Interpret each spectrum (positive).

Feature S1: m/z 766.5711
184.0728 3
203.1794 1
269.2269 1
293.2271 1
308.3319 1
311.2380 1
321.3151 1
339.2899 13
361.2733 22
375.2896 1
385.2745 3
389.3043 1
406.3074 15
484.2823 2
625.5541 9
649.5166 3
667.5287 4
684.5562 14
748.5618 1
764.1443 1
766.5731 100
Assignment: The ion is C44H81NO7P+. Likely class: Glycerophospholipids. tR 449 s.
Annotated peaks: 184.0728 C5H15NO4P+; 203.1794 C15H23+; 269.2269 C20H29+; 308.3319 C21H42N+; 311.2380 C22H31O+; 339.2899 C21H39O3+; 361.2733 C23H37O3+; 385.2745 C25H37O3+; 389.3043 C25H41O3+; 406.3074 C21H45NO4P+; 484.2823 C25H43NO6P+; 625.5541 C42H73O3+ (C2H8NO4P lost); 748.5618 C44H79NO6P+ (H2O lost); 766.5731 C44H81NO7P+ precursor

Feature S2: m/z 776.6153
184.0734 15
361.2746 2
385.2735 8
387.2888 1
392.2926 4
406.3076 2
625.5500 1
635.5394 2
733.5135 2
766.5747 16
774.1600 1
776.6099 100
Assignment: PC 35:0, C43H86NO8P, [M+H]+; phosphatidylcholine by its class-specific fragments. Only the total of carbons and double bonds is known. tR 450 s.
Annotated peaks: 184.0734 C5H15NO4P+; 361.2746 C23H37O3+; 406.3076 C21H45NO4P+; 635.5394 C36H76O6P+ (C7H11NO2 lost); 776.6099 C43H87NO8P+ precursor

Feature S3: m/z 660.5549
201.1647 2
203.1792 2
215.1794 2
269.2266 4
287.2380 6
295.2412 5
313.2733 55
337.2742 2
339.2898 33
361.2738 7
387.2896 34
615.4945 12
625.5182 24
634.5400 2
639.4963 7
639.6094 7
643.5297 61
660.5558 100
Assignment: Fragments are those of a diacylglycerol. Mass fits DG 38:5, C41H70O5, as [M+NH4]+. tR 454 s.
Annotated peaks: 269.2266 C20H29+; 287.2380 C20H31O+; 295.2412 C22H31+; 313.2733 C19H37O3+; 339.2898 C21H39O3+; 361.2738 C23H37O3+; 387.2896 C25H39O3+; 625.5182 C41H69O4+ (H2O + NH3 lost); 634.5400 C39H72NO5+ (C2H2 lost); 643.5297 C41H71O5+ (NH3 lost); 660.5558 C41H74NO5+ precursor

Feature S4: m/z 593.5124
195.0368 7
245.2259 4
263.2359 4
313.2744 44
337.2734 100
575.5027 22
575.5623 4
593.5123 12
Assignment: The ion is C37H69O5+. tR 456 s.
Annotated peaks: 245.2259 C18H29+; 263.2359 C18H31O+; 313.2744 C19H37O3+; 337.2734 C21H37O3+; 575.5027 C37H67O4+ (H2O lost); 593.5123 C37H69O5+ precursor

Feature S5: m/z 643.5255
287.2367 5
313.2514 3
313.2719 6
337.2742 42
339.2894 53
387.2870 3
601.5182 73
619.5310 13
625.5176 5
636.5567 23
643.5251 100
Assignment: Ion C41H71O5+, likely [M+H]+ of C41H70O5; structure open. tR 456 s.
Annotated peaks: 287.2367 C20H31O+; 313.2719 C19H37O3+; 337.2742 C21H37O3+; 339.2894 C21H39O3+; 601.5182 C39H69O4+ (C2H2O lost); 625.5176 C41H69O4+ (H2O lost); 643.5251 C41H71O5+ precursor

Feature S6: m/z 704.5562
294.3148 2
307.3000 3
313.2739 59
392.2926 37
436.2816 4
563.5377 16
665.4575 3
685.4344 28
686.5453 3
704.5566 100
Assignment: Ion C39H79NO7P+, likely [M+H]+ of C39H78NO7P; structure open. Likely class: Glycerophospholipids. tR 457 s.
Annotated peaks: 307.3000 C21H39O+; 313.2739 C19H37O3+; 392.2926 C20H43NO4P+; 436.2816 C21H43NO6P+; 563.5377 C37H71O3+ (C2H8NO4P lost); 686.5453 C39H77NO6P+ (H2O lost); 704.5566 C39H79NO7P+ precursor

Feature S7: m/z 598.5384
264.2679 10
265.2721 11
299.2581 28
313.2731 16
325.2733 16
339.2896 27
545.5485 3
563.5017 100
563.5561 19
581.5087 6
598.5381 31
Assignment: Fragments are those of a diacylglycerol. Mass fits DG 33:1, C36H68O5, as [M+NH4]+. tR 460 s.
Annotated peaks: 264.2679 C18H34N+; 299.2581 C18H35O3+; 313.2731 C19H37O3+; 325.2733 C20H37O3+; 339.2896 C21H39O3+; 563.5017 C36H67O4+ (H2O + NH3 lost); 598.5381 C36H72NO5+ precursor

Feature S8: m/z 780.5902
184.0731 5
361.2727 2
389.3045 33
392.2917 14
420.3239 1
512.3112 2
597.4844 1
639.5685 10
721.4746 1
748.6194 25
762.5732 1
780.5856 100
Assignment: The ion is C45H83NO7P+. tR 462 s.
Annotated peaks: 184.0731 C5H15NO4P+; 361.2727 C23H37O3+; 389.3045 C25H41O3+; 392.2917 C20H43NO4P+; 512.3112 C27H47NO6P+; 639.5685 C43H75O3+ (C2H8NO4P lost); 780.5856 C45H83NO7P+ precursor

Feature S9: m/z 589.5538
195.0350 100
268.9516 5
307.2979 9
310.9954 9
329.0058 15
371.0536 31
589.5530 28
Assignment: Unassigned. tR 463 s.

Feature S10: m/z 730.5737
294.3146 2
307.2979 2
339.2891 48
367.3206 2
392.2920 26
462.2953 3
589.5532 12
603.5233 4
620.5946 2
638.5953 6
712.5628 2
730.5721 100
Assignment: The ion is C41H81NO7P+. tR 464 s.
Annotated peaks: 307.2979 C21H39O+; 339.2891 C21H39O3+; 392.2920 C20H43NO4P+; 462.2953 C23H45NO6P+; 589.5532 C39H73O3+ (C2H8NO4P lost); 620.5946 C40H78NO3+ (CH3O4P lost); 730.5721 C41H81NO7P+ precursor

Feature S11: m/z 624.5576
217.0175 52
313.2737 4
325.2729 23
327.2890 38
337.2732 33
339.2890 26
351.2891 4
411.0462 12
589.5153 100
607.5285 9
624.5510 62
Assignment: Level 4: C38H74NO5+. tR 468 s.
Annotated peaks: 313.2737 C19H37O3+; 325.2729 C20H37O3+; 327.2890 C20H39O3+; 337.2732 C21H37O3+; 339.2890 C21H39O3+; 607.5285 C38H71O5+ (NH3 lost); 624.5510 C38H74NO5+ precursor

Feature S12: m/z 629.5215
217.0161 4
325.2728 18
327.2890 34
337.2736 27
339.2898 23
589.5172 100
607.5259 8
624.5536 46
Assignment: No confident match or formula. tR 468 s.

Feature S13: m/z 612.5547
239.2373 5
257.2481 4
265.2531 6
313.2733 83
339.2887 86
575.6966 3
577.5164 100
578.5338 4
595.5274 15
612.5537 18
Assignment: DG 16:0_18:1, C37H70O5, [M+NH4]+; diacylglycerol by its class-specific fragments. tR 476 s.
Annotated peaks: 239.2373 C16H31O+; 265.2531 C18H33O+; 313.2733 C19H37O3+; 339.2887 C21H39O3+; 577.5164 C37H69O4+ (H2O + NH3 lost); 595.5274 C37H71O5+ (NH3 lost); 612.5537 C37H74NO5+ precursor

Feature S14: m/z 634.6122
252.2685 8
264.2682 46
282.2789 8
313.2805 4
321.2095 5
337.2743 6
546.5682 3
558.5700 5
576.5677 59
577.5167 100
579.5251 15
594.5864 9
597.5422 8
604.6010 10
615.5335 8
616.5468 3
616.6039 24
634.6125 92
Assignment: Cer 18:1;O2/23:1, C41H79NO3, [M+H]+; ceramide by its class-specific fragments. tR 478 s.
Annotated peaks: 252.2685 C17H34N+; 264.2682 C18H34N+; 282.2789 C18H36NO+; 337.2743 C21H37O3+; 594.5864 C38H76NO3+ (C3H4 lost); 604.6010 C40H78NO2+ (CH2O lost); 616.6039 C41H78NO2+ (H2O lost); 634.6125 C41H80NO3+ precursor

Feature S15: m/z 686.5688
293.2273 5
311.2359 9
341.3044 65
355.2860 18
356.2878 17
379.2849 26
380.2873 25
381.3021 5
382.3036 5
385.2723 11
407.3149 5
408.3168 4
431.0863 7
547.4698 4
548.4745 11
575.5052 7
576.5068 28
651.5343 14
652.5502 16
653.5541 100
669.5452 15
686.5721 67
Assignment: Fragments are those of a diacylglycerol. Mass fits DG 18:0_22:6, C43H72O5, as [M+NH4]+. tR 479 s.
Annotated peaks: 293.2273 C22H29+; 311.2359 C22H31O+; 341.3044 C21H41O3+; 355.2860 C21H39O4+; 379.2849 C23H39O4+; 381.3021 C23H41O4+; 385.2723 C25H37O3+; 407.3149 C25H43O4+; 547.4698 C35H63O4+ (C8H13NO lost); 575.5052 C37H67O4+ (C6H9NO lost); 651.5343 C43H71O4+ (H2O + NH3 lost); 669.5452 C43H73O5+ (NH3 lost); 686.5721 C43H76NO5+ precursor

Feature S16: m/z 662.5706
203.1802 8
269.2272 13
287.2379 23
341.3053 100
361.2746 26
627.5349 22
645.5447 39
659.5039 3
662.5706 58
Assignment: Lipid: DG 18:0_20:4 (C41H72O5, [M+NH4]+). tR 481 s.
Annotated peaks: 203.1802 C15H23+; 269.2272 C20H29+; 287.2379 C20H31O+; 341.3053 C21H41O3+; 361.2746 C23H37O3+; 627.5349 C41H71O4+ (H2O + NH3 lost); 645.5447 C41H73O5+ (NH3 lost); 662.5706 C41H76NO5+ precursor

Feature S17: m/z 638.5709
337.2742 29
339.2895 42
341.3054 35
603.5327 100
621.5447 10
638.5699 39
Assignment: Level 3: DG 36:2 | C39H72O5 | [M+NH4]+. Only the total of carbons and double bonds is known. tR 483 s.
Annotated peaks: 337.2742 C21H37O3+; 339.2895 C21H39O3+; 341.3054 C21H41O3+; 603.5327 C39H71O4+ (H2O + NH3 lost); 621.5447 C39H73O5+ (NH3 lost); 638.5699 C39H76NO5+ precursor

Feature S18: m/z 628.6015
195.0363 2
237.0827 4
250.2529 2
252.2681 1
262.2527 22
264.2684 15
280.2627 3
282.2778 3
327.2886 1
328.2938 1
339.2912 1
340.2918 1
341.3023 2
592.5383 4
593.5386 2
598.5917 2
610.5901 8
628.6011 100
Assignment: The ion is C42H78NO2+. tR 485 s.
Annotated peaks: 250.2529 C17H32N+; 252.2681 C17H34N+; 262.2527 C18H32N+; 264.2684 C18H34N+; 280.2627 C18H34NO+; 282.2778 C18H36NO+; 598.5917 C41H76NO+ (CH2O lost); 610.5901 C42H76NO+ (H2O lost); 628.6011 C42H78NO2+ precursor

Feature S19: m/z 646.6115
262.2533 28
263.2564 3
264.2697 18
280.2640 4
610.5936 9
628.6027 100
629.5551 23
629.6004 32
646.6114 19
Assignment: Ion C42H80NO3+, likely [M+H]+ of C42H79NO3; structure open. tR 486 s.
Annotated peaks: 262.2533 C18H32N+; 264.2697 C18H34N+; 280.2640 C18H34NO+; 610.5936 C42H76NO+ (2 H2O lost); 628.6027 C42H78NO2+ (H2O lost); 646.6114 C42H80NO3+ precursor

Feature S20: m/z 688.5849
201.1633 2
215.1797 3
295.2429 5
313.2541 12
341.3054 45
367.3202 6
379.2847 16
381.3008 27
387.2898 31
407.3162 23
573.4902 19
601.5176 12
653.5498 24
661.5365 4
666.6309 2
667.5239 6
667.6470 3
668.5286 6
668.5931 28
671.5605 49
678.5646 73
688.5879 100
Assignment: DG 18:0_22:5, C43H74O5, [M+NH4]+; diacylglycerol by its class-specific fragments. tR 487 s.
Annotated peaks: 295.2429 C22H31+; 313.2541 C22H33O+; 341.3054 C21H41O3+; 367.3202 C23H43O3+; 379.2847 C23H39O4+; 381.3008 C23H41O4+; 387.2898 C25H39O3+; 407.3162 C25H43O4+; 573.4902 C37H65O4+ (C6H13NO lost); 601.5176 C39H69O4+ (C4H9NO lost); 653.5498 C43H73O4+ (H2O + NH3 lost); 671.5605 C43H75O5+ (NH3 lost); 688.5879 C43H78NO5+ precursor

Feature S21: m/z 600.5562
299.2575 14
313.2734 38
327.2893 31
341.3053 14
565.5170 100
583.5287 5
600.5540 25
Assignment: Lipid: DG 33:0 (C36H70O5, [M+NH4]+). tR 489 s.
Annotated peaks: 299.2575 C18H35O3+; 313.2734 C19H37O3+; 327.2893 C20H39O3+; 341.3053 C21H41O3+; 565.5170 C36H69O4+ (H2O + NH3 lost); 583.5287 C36H71O5+ (NH3 lost); 600.5540 C36H74NO5+ precursor

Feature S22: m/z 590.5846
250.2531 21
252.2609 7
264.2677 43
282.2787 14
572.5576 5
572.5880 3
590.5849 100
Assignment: Level 3: Cer 39:1;O2 | C39H77NO3 | [M+H-H2O]+. Sum composition; the individual chains are not resolved. tR 493 s.
Annotated peaks: 250.2531 C17H32N+; 264.2677 C18H34N+; 282.2787 C18H36NO+; 590.5849 C39H76NO2+ precursor

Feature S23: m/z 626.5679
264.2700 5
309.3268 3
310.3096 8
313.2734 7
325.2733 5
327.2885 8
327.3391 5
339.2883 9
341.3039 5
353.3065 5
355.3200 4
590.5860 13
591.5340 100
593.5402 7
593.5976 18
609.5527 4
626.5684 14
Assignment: Ion C38H76NO5+, likely [M+NH4]+ of C38H72O5; structure open. Likely class: Glycerolipids. tR 493 s.
Annotated peaks: 264.2700 C18H34N+; 310.3096 C20H40NO+; 313.2734 C19H37O3+; 325.2733 C20H37O3+; 327.2885 C20H39O3+; 339.2883 C21H39O3+; 341.3039 C21H41O3+; 353.3065 C22H41O3+; 591.5340 C38H71O4+ (H2O + NH3 lost); 626.5684 C38H76NO5+ precursor

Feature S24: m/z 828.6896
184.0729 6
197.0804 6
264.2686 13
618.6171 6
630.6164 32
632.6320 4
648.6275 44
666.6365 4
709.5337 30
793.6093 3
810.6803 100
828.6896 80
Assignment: The ion is C48H94NO9+. tR 494 s.
Annotated peaks: 197.0804 C10H13O4+; 264.2686 C18H34N+; 618.6171 C41H80NO2+; 630.6164 C42H80NO2+ (C6H14O7 lost); 648.6275 C42H82NO3+ (C6H12O6 lost); 810.6803 C48H92NO8+ (H2O lost); 828.6896 C48H94NO9+ precursor

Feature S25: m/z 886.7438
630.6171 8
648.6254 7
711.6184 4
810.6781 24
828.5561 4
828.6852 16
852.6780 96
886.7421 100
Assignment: Not annotated. tR 494 s.

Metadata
Source: Rattus norvegicus
Preparation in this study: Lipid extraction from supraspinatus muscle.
Setting: left shoulder
Health: rotator cuff tear
Material: supraspinatus muscle
Time: 60 days after surgery
Title: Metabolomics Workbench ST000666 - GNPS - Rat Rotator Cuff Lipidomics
Keywords: Metabolomics Workbench, ST000666, MS analysis
Repository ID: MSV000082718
